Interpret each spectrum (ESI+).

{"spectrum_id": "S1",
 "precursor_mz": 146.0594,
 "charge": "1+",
 "ions": [[77.039, 100, "C6H5+"], [91.053, 41], [117.057, 33, "C8H7N+•"], [65.038, 20, "C5H5+"], [92.049, 12, "C6H6N+"], [43.017, 12, "C2H3O+"], [89.038, 10, "C7H5+"], [51.023, 9, "C4H3+"], [104.048, 9, "C7H6N+"], [84.938, 8], [63.023, 7, "C5H3+"], [72.937, 4], [77.081, 3], [65.078, 2]]}
ID: Composition C9H8NO+; not identified further. (p = 1.00). tR 3.1 min.

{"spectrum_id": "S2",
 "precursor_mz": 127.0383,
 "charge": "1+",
 "ions": [[43.017, 100, "C2H3O+"], [68.997, 86, "C3HO2+"], [127.039, 48, "C6H7O3+ (precursor)"], [109.028, 31, "C6H5O2+"], [65.038, 26, "C5H5+"], [53.038, 24, "C4H5+"], [71.049, 19, "C4H7O+"], [87.007, 18, "C3H3O3+"], [67.017, 17, "C4H3O+"], [99.044, 17, "C5H7O2+"], [85.028, 11, "C4H5O2+"], [81.033, 8, "C5H5O+"], [43.053, 8, "C3H7+"], [55.934, 5], [57.033, 4], [69.037, 3], [67.935, 3], [59.049, 3], [97.029, 3]]}
ID: Composition C6H7O3+; not identified further. (p = 0.99). tR 3.1 min.

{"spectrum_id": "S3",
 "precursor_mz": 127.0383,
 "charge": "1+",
 "ions": [[43.017, 100, "C2H3O+"], [68.997, 64, "C3HO2+"], [127.038, 38, "C6H7O3+ (precursor)"], [53.038, 29, "C4H5+"], [99.043, 24, "C5H7O2+"], [55.933, 24], [67.017, 16, "C4H3O+"], [43.053, 14, "C3H7+"], [71.048, 14, "C4H7O+"], [109.027, 13], [57.033, 11, "C3H5O+"], [41.038, 11, "C3H5+"], [65.040, 10], [87.007, 9, "C3H3O3+"], [91.016, 7], [93.070, 5], [85.027, 3], [57.934, 2], [43.042, 2]]}
ID: Composition C6H7O3+; not identified further. (p = 0.99). tR 3.1 min.

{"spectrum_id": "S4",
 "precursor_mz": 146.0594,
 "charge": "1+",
 "ions": [[77.038, 100, "C6H5+"], [51.023, 62, "C4H3+"], [65.038, 62, "C5H5+"], [91.054, 58, "C7H7+"], [101.038, 51, "C8H5+"], [117.057, 26, "C8H7N+•"], [53.003, 18, "C3HO+"], [90.046, 16, "C7H6+•"], [89.038, 12, "C7H5+"], [118.064, 11, "C8H8N+"], [47.959, 11], [52.017, 9, "C3H2N+"], [146.060, 8, "C9H8NO+ (precursor)"], [41.038, 8, "C3H5+"], [104.047, 6], [93.057, 3], [53.017, 3], [78.046, 2]]}
ID: Composition C9H8NO+; not identified further. (p = 1.00). tR 3.0 min.

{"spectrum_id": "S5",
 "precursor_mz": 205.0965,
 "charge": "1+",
 "ions": [[146.060, 100, "C9H8NO+"], [118.065, 48, "C8H8N+ (*c1c[nH]c2ccccc12)"], [144.080, 27, "C10H10N+"], [188.070, 18, "C11H10NO2+"], [132.080, 15, "C9H10N+ (*Cc1c[nH]c2ccccc12)"], [159.092, 10, "C10H11N2+ tryptophan immonium"], [142.065, 8, "C10H8N+"], [143.073, 8], [170.060, 7, "C11H8NO+"], [130.065, 6, "C9H8N+ indolylmethyl (quinolinium)"], [115.054, 4, "C9H7+"], [117.057, 3], [160.074, 3, "C10H10NO+"], [146.107, 2]]}
ID: [M+H]+, C11H12N2O2, NC(Cc1c[nH]c2ccccc12)C(=O)O, Tryptophan [level 2]. tR 2.8 min.

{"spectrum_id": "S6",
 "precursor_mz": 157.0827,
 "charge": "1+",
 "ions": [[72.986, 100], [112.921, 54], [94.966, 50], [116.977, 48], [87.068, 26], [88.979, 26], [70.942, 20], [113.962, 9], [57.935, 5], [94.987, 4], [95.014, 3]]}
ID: Unassigned. tR 2.9 min.

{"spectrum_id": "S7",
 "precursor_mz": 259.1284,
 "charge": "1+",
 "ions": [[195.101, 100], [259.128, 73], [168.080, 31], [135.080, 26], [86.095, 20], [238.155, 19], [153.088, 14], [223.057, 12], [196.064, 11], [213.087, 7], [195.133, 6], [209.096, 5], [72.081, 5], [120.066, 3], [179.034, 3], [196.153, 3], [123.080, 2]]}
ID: Not annotated. tR 3.2 min.

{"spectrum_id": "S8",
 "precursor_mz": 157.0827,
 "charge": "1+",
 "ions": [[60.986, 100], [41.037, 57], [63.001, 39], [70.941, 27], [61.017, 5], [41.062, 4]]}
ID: No confident match or formula. tR 2.9 min.

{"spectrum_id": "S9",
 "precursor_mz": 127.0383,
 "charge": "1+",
 "ions": [[68.996, 100, "C3HO2+"], [43.017, 32, "C2H3O+"], [41.001, 11], [44.997, 10, "CHO2+"], [65.038, 8, "C5H5+"], [53.039, 6, "C4H5+"], [53.937, 5], [53.002, 5, "C3HO+"], [41.037, 5], [67.018, 5, "C4H3O+"], [57.935, 4], [55.934, 4], [63.023, 3], [43.053, 3], [87.008, 2]]}
ID: Composition C6H7O3+; not identified further. (p = 0.99). tR 3.1 min.

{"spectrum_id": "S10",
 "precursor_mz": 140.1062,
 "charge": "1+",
 "ions": [[96.080, 100, "C6H10N+"], [123.081, 52, "C8H11O+"], [42.033, 44, "C2H4N+"], [43.018, 44, "C2H3O+"], [140.106, 34, "C8H14NO+ (precursor)"], [81.069, 25, "C6H9+"], [95.086, 24, "C7H11+"], [44.049, 22, "C2H6N+"], [45.033, 21, "C2H5O+"], [94.063, 19], [98.059, 15, "C5H8NO+"], [80.995, 13], [98.985, 12], [112.112, 12, "C7H14N+"], [55.054, 6, "C4H7+"], [105.069, 6, "C8H9+"], [57.033, 4], [107.072, 4], [84.081, 3], [103.052, 3], [56.941, 3], [80.049, 3]]}
ID: Composition C8H14NO+; not identified further. (p = 0.99). tR 3.0 min.

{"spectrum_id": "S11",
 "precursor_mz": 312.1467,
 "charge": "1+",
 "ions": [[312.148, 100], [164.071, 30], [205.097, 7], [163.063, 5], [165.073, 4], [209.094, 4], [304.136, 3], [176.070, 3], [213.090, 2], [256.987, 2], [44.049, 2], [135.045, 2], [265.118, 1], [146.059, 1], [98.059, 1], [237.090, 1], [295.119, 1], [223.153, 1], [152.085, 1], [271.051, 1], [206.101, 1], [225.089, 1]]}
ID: Unknown. tR 2.7 min.

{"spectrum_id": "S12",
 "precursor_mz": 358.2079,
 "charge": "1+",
 "ions": [[358.208, 100, "C15H28N5O5+ (precursor)"], [114.102, 58, "C5H12N3+"], [72.080, 22, "C4H10N+"], [244.210, 15], [200.090, 9], [330.215, 8], [97.075, 7, "C5H9N2+"], [144.028, 5], [299.159, 5, "C14H23N2O5+"], [298.176, 4, "C14H24N3O4+"], [101.023, 4], [223.071, 4], [341.180, 3, "C15H25N4O5+"], [270.182, 3], [181.082, 2], [73.083, 2], [169.105, 2], [115.091, 2], [316.184, 1, "C14H26N3O5+"], [84.079, 1], [141.101, 1]]}
ID: Neutral formula C15H27N5O5 ([M+H]+); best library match 3-[[(2S)-1-(4-carbamimidamidobutylamino)-4-methyl-1-oxopentan-2-yl]carbamoyl]oxirane-2-carboxylic acid, SMILES CC(C)CC(NC(=O)C1OC1C(=O)O)C(=O)NCCCCN=C(N)N. Regioisomers cannot be ruled out by MS2. tR 2.9 min.

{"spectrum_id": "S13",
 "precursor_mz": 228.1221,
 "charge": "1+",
 "ions": [[55.054, 100, "C4H7+"], [125.096, 63, "C8H13O+"], [97.101, 47, "C7H13+"], [83.086, 31, "C6H11+"], [69.070, 16, "C5H9+"], [130.048, 14], [228.121, 14, "C11H18NO4+ (precursor)"], [141.101, 12], [81.070, 12, "C6H9+"], [43.017, 11], [83.048, 10, "C5H7O+"], [86.022, 9], [142.047, 9], [41.038, 8], [44.049, 8], [210.110, 7], [67.055, 6], [142.121, 5], [139.085, 4], [79.055, 4, "C6H7+"], [110.057, 3], [210.269, 2]]}
ID: Level 3: related to the [M+H-H2O]+ ion of Azelaic acid, O=C(O)CCCCCCCC(=O)O, with +C2H3NO (+57.0215 Da). Ion formula C11H18NO4+. Treat the relationship as a lead only. tR 3.2 min.

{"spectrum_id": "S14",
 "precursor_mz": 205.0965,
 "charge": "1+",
 "ions": [[118.065, 100, "C8H8N+ (*c1c[nH]c2ccccc12)"], [115.054, 76, "C9H7+"], [91.054, 69, "C7H7+"], [117.057, 40, "C8H7N+•"], [143.073, 31, "C10H9N+•"], [130.065, 19, "C9H8N+ indolylmethyl (quinolinium)"], [142.065, 18, "C10H8N+"], [116.061, 12, "C9H8+•"], [127.053, 10, "C10H7+"], [132.081, 10, "C9H10N+ (*Cc1c[nH]c2ccccc12)"], [90.046, 7], [144.080, 7, "C10H10N+"], [103.054, 5, "C8H7+"], [65.039, 5, "C5H5+"], [74.024, 4, "C2H4NO2+"], [77.039, 3, "C6H5+ phenyl"], [105.069, 3, "C8H9+"], [106.063, 3], [51.023, 2], [93.057, 2], [116.048, 2], [141.056, 2]]}
ID: Neutral formula C11H12N2O2 ([M+H]+); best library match Tryptophan, SMILES C(=O)(O)C(N)Cc1c[nH]c2ccccc12. tR 2.8 min.

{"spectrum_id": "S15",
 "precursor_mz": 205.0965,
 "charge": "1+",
 "ions": [[118.065, 100, "C8H8N+ (*c1c[nH]c2ccccc12)"], [115.054, 60, "C9H7+"], [91.054, 48, "C7H7+"], [117.057, 46, "C8H7N+•"], [143.072, 31, "C10H9N+•"], [142.065, 17, "C10H8N+"], [130.065, 13, "C9H8N+ indolylmethyl (quinolinium)"], [77.038, 6], [144.081, 6, "C10H10N+"], [132.080, 6, "C9H10N+ (*Cc1c[nH]c2ccccc12)"], [103.053, 5, "C8H7+"], [128.048, 5], [65.037, 4], [90.045, 4], [45.033, 4], [89.039, 3, "C7H5+"], [116.057, 3], [170.059, 2, "C11H8NO+"], [105.069, 2, "C8H9+"], [118.124, 2], [127.053, 2]]}
ID: C11H12N2O2, seen as [M+H]+. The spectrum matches Tryptophan, c1[nH]c2ccccc2c1CC(N)C(=O)O (MSI level 2). tR 2.9 min.

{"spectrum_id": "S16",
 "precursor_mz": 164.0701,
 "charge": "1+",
 "ions": [[91.054, 100, "C7H7+"], [117.057, 96, "C8H7N+•"], [65.038, 53, "C5H5+"], [118.065, 46, "C8H8N+"], [76.031, 27, "C6H4+•"], [103.041, 22, "C7H5N+•"], [146.060, 21, "C9H8NO+"], [89.038, 19, "C7H5+"], [133.054, 18], [58.994, 15], [51.023, 14, "C4H3+"], [43.017, 13, "C2H3O+"], [57.033, 12, "C3H5O+"], [45.032, 12], [65.019, 11], [93.057, 9], [67.052, 9], [44.020, 8], [64.030, 8], [94.040, 8], [67.933, 7], [116.049, 6, "C8H6N+"]]}
ID: Composition C9H10NO2+; not identified further. (p = 1.00). tR 2.8 min.

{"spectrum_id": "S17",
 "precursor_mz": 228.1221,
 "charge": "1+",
 "ions": [[125.096, 100, "C8H13O+"], [228.123, 63, "C11H18NO4+ (precursor)"], [97.101, 57, "C7H13+"], [55.053, 10, "C4H7+"], [210.111, 10, "C11H16NO3+"], [104.033, 10, "C3H6NO3+"], [107.084, 8, "C8H11+"], [70.064, 7], [196.096, 6, "C10H14NO3+"], [43.017, 6, "C2H3O+"], [130.049, 5, "C5H8NO3+"], [100.040, 5], [83.048, 5, "C5H7O+"], [69.031, 5], [212.036, 2]]}
ID: Composition C11H18NO4+; not identified further. (p = 0.98). tR 3.1 min.

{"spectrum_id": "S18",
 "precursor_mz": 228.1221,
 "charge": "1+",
 "ions": [[125.095, 100, "C8H13O+"], [228.122, 38, "C11H18NO4+ (precursor)"], [83.049, 14, "C5H7O+"], [97.100, 12, "C7H13+"], [83.085, 10, "C6H11+"], [142.121, 6, "C8H16NO+"], [107.086, 6, "C8H11+"], [97.076, 5], [114.054, 5, "C5H8NO2+"], [81.070, 5, "C6H9+"], [220.116, 4], [79.054, 3], [43.017, 3], [183.075, 3], [210.113, 3], [186.076, 2]]}
ID: Composition C11H18NO4+; not identified further. (p = 0.98). tR 3.2 min.

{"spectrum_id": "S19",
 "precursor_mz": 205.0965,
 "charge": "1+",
 "ions": [[188.070, 100, "C11H10NO2+"], [146.060, 46, "C9H8NO+"], [170.060, 10, "C11H8NO+"], [144.081, 8, "C10H10N+"], [189.074, 4], [118.065, 4, "C8H8N+"], [159.092, 3, "C10H11N2+"], [148.909, 2]]}
ID: C11H12N2O2, seen as [M+H]+. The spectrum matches Tryptophan, NC(Cc1c[nH]c2ccccc12)C(=O)O (MSI level 2). Ambiguous: O=C(O)CNCc1c[nH]c2ccccc12 fits too. tR 2.9 min.

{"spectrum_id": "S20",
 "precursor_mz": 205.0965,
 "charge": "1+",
 "ions": [[146.060, 100, "C9H8NO+"], [118.065, 51, "C8H8N+ (*c1c[nH]c2ccccc12)"], [144.080, 38, "C10H10N+"], [188.070, 14, "C11H10NO2+"], [132.081, 13, "C9H10N+ (*Cc1c[nH]c2ccccc12)"], [170.059, 8, "C11H8NO+"], [159.092, 7, "C10H11N2+ tryptophan immonium"], [130.065, 6, "C9H8N+ indolylmethyl (quinolinium)"], [74.024, 5, "C2H4NO2+"], [117.069, 4, "C9H9+"], [160.051, 3], [143.072, 3], [142.065, 2, "C10H8N+"], [133.083, 2], [115.054, 2, "C9H7+"]]}
ID: Tryptophan, C11H12N2O2, [M+H]+, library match (level 2). SMILES NC(Cc1c[nH]c2ccccc12)C(=O)O. tR 2.9 min.

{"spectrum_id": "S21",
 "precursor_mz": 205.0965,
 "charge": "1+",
 "ions": [[188.070, 100, "C11H10NO2+"], [146.060, 43, "C9H8NO+"], [118.065, 11, "C8H8N+"], [159.091, 9, "C10H11N2+"], [144.080, 4, "C10H10N+"], [132.080, 2, "C9H10N+"]]}
ID: [M+H]+, C11H12N2O2, NC(Cc1c[nH]c2ccccc12)C(=O)O, Tryptophan [level 2] Ambiguous: O=C(O)CNCc1c[nH]c2ccccc12 fits too. tR 2.8 min.

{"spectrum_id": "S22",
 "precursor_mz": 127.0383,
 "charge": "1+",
 "ions": [[68.997, 100, "C3HO2+"], [43.017, 64, "C2H3O+"], [67.017, 59, "C4H3O+"], [55.934, 28], [41.001, 24, "C2HO+"], [65.040, 18], [41.038, 11, "C3H5+"], [51.023, 10, "C4H3+"], [69.029, 3], [53.037, 2]]}
ID: Composition C6H7O3+; not identified further. (p = 0.99). tR 3.1 min.

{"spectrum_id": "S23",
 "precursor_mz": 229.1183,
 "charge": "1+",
 "ions": [[141.101, 100, "C7H13N2O+"], [85.039, 65, "C3H5N2O+"], [113.106, 36, "C6H13N2+"], [113.034, 31, "C4H5N2O2+"], [86.096, 21, "C5H12N+"], [96.081, 18, "C6H10N+"], [73.039, 16, "C2H5N2O+"], [57.069, 13, "C4H9+"], [211.108, 10, "C10H15N2O3+"], [43.054, 8, "C3H7+"], [114.091, 8, "C6H12NO+"], [57.044, 8, "C2H5N2+"], [110.024, 8, "C5H4NO2+"], [211.085, 7], [113.129, 6], [69.069, 5, "C5H9+"], [88.039, 5, "C3H6NO2+"], [67.054, 4], [169.097, 3], [141.135, 2], [211.061, 2], [110.096, 2]]}
ID: Likely formula C10H16N2O4 ([M+H]+, ion C10H17N2O4+). (p = 0.96). tR 3.1 min.
Chance of each structure for C10H16N2O4 [M+H]+: 2-(5-butan-2-yl-3,6-dioxopiperazin-2-yl)acetic acid, CCC(C)C1NC(=O)C(CC(=O)O)NC1=O (in silico) (10%) | CC(C)CC1NC(=O)C(CC(=O)O)NC1=O (9%) | not listed (81%)

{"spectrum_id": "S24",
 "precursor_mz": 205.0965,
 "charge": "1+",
 "ions": [[146.060, 100, "C9H8NO+"], [118.065, 30, "C8H8N+ (*c1c[nH]c2ccccc12)"], [144.080, 19, "C10H10N+"], [188.070, 9, "C11H10NO2+"], [132.080, 8, "C9H10N+ (*Cc1c[nH]c2ccccc12)"], [132.068, 7], [142.065, 6, "C10H8N+"], [159.090, 5, "C10H11N2+ tryptophan immonium"], [170.059, 5, "C11H8NO+"], [117.068, 4], [46.027, 3], [171.064, 3], [117.011, 3], [159.187, 3], [44.048, 3], [171.030, 2], [128.050, 2], [81.004, 2], [162.055, 2]]}
ID: [M+H]+ of Tryptophan (C11H12N2O2); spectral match. NC(Cc1c[nH]c2ccccc12)C(=O)O. tR 2.9 min.

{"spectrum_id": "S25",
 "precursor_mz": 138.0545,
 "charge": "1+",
 "ions": [[65.038, 100, "C5H5+"], [55.934, 76], [81.937, 75], [77.038, 73, "C6H5+"], [67.041, 47], [93.056, 33, "C6H7N+•"], [65.013, 28], [75.023, 26], [116.012, 9], [59.930, 8], [92.050, 8, "C6H6N+"], [55.957, 3], [55.968, 2]]}
ID: Composition C7H8NO2+; not identified further. (p = 1.00). tR 3.0 min.

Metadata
Source: Aspergillus section Flavi
Mass spectrometer: Agilent Quadrupole Time-of-Flight LC/MS
This injection: time: 7 days; extract: isopropanol:ethyl acetate (1:3) with 1% formic acid; material: agar culture plugs; medium: Czapek yeast agar (CYA)
Data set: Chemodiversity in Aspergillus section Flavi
